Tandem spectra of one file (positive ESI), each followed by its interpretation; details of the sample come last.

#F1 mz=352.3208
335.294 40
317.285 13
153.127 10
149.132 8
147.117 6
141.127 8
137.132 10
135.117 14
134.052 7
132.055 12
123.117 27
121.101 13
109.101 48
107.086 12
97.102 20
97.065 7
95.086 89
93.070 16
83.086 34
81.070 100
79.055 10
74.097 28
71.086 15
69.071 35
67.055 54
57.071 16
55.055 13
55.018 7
Ion formula C22H42NO2+; adduct and structure open. Likely class: Fatty Acyls. Confidence 1.00. Elutes at 10.7 min.
Assigned peaks: 55.018 C3H3O+; 55.055 C4H7+; 57.071 C4H9+; 67.055 C5H7+; 69.071 C5H9+; 71.086 C5H11+; 79.055 C6H7+; 81.070 C6H9+; 83.086 C6H11+; 93.070 C7H9+; 95.086 C7H11+; 97.065 C6H9O+; 97.102 C7H13+; 107.086 C8H11+; 109.101 C8H13+; 121.101 C9H13+; 123.117 C9H15+; 135.117 C10H15+; 137.132 C10H17+; 141.127 C9H17O+; 147.117 C11H15+; 149.132 C11H17+; 153.127 C10H17O+; 317.285 C22H37O+

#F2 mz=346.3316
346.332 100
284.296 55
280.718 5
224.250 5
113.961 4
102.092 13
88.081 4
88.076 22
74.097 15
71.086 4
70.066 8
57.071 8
Ion formula C20H44NO3+; adduct and structure open. Confidence 1.00. Elutes at 8.2 min.
Assigned peaks: 57.071 C4H9+; 70.066 C4H8N+; 71.086 C5H11+; 74.097 C4H12N+; 88.076 C4H10NO+; 102.092 C5H12NO+; 284.296 C18H38NO+; 346.332 C20H44NO3+ precursor

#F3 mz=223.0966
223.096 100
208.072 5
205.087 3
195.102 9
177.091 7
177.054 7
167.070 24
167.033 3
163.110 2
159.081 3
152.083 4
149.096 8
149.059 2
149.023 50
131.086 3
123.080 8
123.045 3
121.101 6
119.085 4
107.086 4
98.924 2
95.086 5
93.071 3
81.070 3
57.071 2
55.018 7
Ion C12H15O4+, likely [M+H]+ of C12H14O4; structure open. Confidence 0.78. Elutes at 8.2 min.
Assigned peaks: 55.018 C3H3O+; 57.071 C4H9+; 81.070 C6H9+; 93.071 C7H9+; 95.086 C7H11+; 107.086 C8H11+; 119.085 C9H11+; 121.101 C9H13+; 123.045 C7H7O2+; 123.080 C8H11O+; 131.086 C10H11+; 149.023 C8H5O3+; 149.059 C9H9O2+; 149.096 C10H13O+; 159.081 C11H11O+; 167.033 C8H7O4+; 167.070 C9H11O3+; 177.054 C10H9O3+; 177.091 C11H13O2+; 195.102 C11H15O3+; 205.087 C12H13O3+; 223.096 C12H15O4+ precursor

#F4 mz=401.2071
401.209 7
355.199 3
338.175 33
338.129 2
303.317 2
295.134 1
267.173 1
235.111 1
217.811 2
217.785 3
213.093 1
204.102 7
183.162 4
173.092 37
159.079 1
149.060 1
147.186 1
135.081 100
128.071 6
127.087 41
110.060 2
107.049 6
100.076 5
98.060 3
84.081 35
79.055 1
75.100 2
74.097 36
Ion C22H29N2O5+, likely [M+H]+ of C22H28N2O5; structure open. Confidence 0.98. Elutes at 5.6 min.
Assigned peaks: 74.097 C4H12N+; 84.081 C5H10N+; 100.076 C5H10NO+; 107.049 C7H7O+; 127.087 C6H11N2O+; 128.071 C6H10NO2+; 135.081 C9H11O+; 173.092 C7H13N2O3+; 204.102 C12H14NO2+; 338.175 C21H24NO3+; 401.209 C22H29N2O5+ precursor
Structure candidates for C22H28N2O5 [M+H]+, most likely first: 0.21 CC(C)(c1ccc(O)cc1)c1ccc(OC(=O)NCCCCC(N)C(=O)O)cc1 (in silico); 0.79 not listed

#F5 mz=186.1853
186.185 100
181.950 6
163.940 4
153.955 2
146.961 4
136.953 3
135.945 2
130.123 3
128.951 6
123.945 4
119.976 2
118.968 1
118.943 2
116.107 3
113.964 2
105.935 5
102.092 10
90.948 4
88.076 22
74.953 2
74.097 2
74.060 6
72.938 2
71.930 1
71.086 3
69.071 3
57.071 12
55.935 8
Ion C11H24NO+, likely [M+H]+ of C11H23NO; structure open. Confidence 0.96. Elutes at 9.2 min.
Assigned peaks: 57.071 C4H9+; 69.071 C5H9+; 71.086 C5H11+; 74.060 C3H8NO+; 74.097 C4H12N+; 88.076 C4H10NO+; 102.092 C5H12NO+; 116.107 C6H14NO+; 130.123 C7H16NO+; 186.185 C11H24NO+ precursor
Structure candidates for C11H23NO [M+H]+, most likely first: 0.30 undecanamide, CCCCCCCCCCC(N)=O; 0.70 not listed

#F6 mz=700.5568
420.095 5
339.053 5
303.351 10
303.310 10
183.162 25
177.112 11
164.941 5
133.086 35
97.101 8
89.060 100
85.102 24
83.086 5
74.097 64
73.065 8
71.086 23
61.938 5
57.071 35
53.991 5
Ion formula C36H78NO11+; adduct and structure open. Likely class: Organooxygen compounds. Confidence 0.98. Elutes at 11.3 min.
Assigned peaks: 57.071 C4H9+; 71.086 C5H11+; 73.065 C4H9O+; 83.086 C6H11+; 85.102 C6H13+; 89.060 C4H9O2+; 97.101 C7H13+; 133.086 C6H13O3+; 177.112 C8H17O4+

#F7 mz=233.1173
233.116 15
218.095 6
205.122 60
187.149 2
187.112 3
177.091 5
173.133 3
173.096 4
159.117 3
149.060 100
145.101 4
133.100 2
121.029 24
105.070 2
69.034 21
Ion formula C14H17O3+; adduct and structure open. Confidence 1.00. Elutes at 7.3 min.
Assigned peaks: 69.034 C4H5O+; 121.029 C7H5O2+; 149.060 C9H9O2+; 177.091 C11H13O2+; 205.122 C13H17O2+; 233.116 C14H17O3+ precursor

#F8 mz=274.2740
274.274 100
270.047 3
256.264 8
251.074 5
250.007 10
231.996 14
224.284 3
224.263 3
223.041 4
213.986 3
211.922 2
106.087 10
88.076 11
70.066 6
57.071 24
Ion C16H36NO2+, likely [M+H]+ of C16H35NO2; structure open. Confidence 0.97. Elutes at 7.7 min.
Assigned peaks: 57.071 C4H9+; 70.066 C4H8N+; 88.076 C4H10NO+; 106.087 C4H12NO2+; 256.264 C16H34NO+; 274.274 C16H36NO2+ precursor
Structure candidates, most likely first: 0.43 Lauryldiethanolamine, CCCCCCCCCCCCN(CCO)CCO as [M+H]+; 0.06 Palmitic acid, CCCCCCCCCCCCCCCC(=O)O as [M+NH4]+; 0.03 Methyl pentadecanoate, CCCCCCCCCCCCCCC(=O)OC as [M+NH4]+; 0.48 not listed

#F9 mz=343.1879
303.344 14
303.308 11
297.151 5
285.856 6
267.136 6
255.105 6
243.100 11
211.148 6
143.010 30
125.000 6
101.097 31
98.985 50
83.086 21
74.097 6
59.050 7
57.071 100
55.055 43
Ion C14H32O7P+, likely [M+H]+ of C14H31O7P; structure open. Likely class: Organic phosphoric acids and derivatives. Confidence 0.93. Elutes at 7.4 min.
Assigned peaks: 55.055 C4H7+; 57.071 C4H9+; 59.050 C3H7O+; 83.086 C6H11+; 98.985 H4O4P+; 101.097 C6H13O+; 125.000 C2H6O4P+; 143.010 C2H8O5P+; 243.100 C8H20O6P+; 267.136 C11H24O5P+
Structure candidates for C14H31O7P [M+H]+, most likely first: 0.30 bis(2-butoxyethyl) 2-hydroxyethyl phosphate, CCCCOCCOP(=O)(OCCO)OCCOCCCC; 0.11 CCCCOCCOCCOP(=O)(O)OCCOCCCC (in silico); 0.59 not listed

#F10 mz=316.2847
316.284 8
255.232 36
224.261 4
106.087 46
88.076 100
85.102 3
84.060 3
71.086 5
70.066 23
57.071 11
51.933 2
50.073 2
Ion C18H38NO3+, likely [M+H]+ of C18H37NO3; structure open. Likely class: Fatty Acyls. Confidence 0.97. Elutes at 8.5 min.
Assigned peaks: 57.071 C4H9+; 70.066 C4H8N+; 71.086 C5H11+; 88.076 C4H10NO+; 106.087 C4H12NO2+; 255.232 C16H31O2+; 316.284 C18H38NO3+ precursor
Structure candidates for C18H37NO3 [M+H]+, most likely first: 0.59 N,N-bis(2-hydroxyethyl)tetradecanamide, CCCCCCCCCCCCCC(=O)N(CCO)CCO; 0.41 not listed

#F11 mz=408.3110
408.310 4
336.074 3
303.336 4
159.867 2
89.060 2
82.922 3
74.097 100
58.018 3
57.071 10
Ion formula C24H42NO4+; adduct and structure open. Confidence 0.97. Elutes at 9.6 min.
Assigned peaks: 57.071 C4H9+; 74.097 C4H12N+; 408.310 C24H42NO4+ precursor

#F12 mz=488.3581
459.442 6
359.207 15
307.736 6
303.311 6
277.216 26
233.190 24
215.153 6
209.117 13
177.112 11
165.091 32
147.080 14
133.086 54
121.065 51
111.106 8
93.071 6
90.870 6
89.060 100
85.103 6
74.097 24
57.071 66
Ion formula C26H50NO7+; adduct and structure open. Confidence 1.00. Elutes at 10.0 min.
Assigned peaks: 57.071 C4H9+; 93.071 C7H9+; 121.065 C8H9O+; 147.080 C10H11O+; 165.091 C10H13O2+; 209.117 C12H17O3+; 233.190 C16H25O+; 359.207 C18H31O7+

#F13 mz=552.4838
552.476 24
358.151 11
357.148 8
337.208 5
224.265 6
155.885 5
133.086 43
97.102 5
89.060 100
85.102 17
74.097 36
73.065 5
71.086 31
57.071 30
Ion formula C30H66NO7+; adduct and structure open. Likely class: Organooxygen compounds. Confidence 0.95. Elutes at 11.9 min.
Assigned peaks: 57.071 C4H9+; 71.086 C5H11+; 73.065 C4H9O+; 85.102 C6H13+; 97.102 C7H13+

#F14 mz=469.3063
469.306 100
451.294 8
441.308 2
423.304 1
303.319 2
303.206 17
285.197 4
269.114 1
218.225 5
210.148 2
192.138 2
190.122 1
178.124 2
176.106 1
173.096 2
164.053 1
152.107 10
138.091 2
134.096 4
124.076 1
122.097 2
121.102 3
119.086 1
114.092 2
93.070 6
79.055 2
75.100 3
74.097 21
Ion formula C28H41N2O4+; adduct and structure open. Confidence 0.99. Elutes at 5.5 min.
Assigned peaks: 74.097 C4H12N+; 79.055 C6H7+; 93.070 C7H9+; 114.092 C6H12NO+; 119.086 C9H11+; 121.102 C9H13+; 122.097 C8H12N+; 124.076 C7H10NO+; 134.096 C9H12N+; 138.091 C8H12NO+; 152.107 C9H14NO+; 173.096 C12H13O+; 178.124 C11H16NO+; 192.138 C12H18NO+; 285.197 C18H25N2O+; 469.306 C28H41N2O4+ precursor

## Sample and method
Source given for the study: environmental samples
Instrument: Q Exactive HF
Preparation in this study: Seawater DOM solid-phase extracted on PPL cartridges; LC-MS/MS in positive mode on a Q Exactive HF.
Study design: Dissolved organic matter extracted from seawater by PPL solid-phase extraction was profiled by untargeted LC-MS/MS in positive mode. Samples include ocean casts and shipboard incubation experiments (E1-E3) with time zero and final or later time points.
Material: seawater dissolved organic matter
Method: LC-MS/MS positive mode, Q Exactive HF
Extract: PPL solid-phase extraction
Setting: incubation experiment E1
Project: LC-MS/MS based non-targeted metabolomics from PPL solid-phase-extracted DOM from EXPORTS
Keywords: DOM, LC-MS/MS
Repository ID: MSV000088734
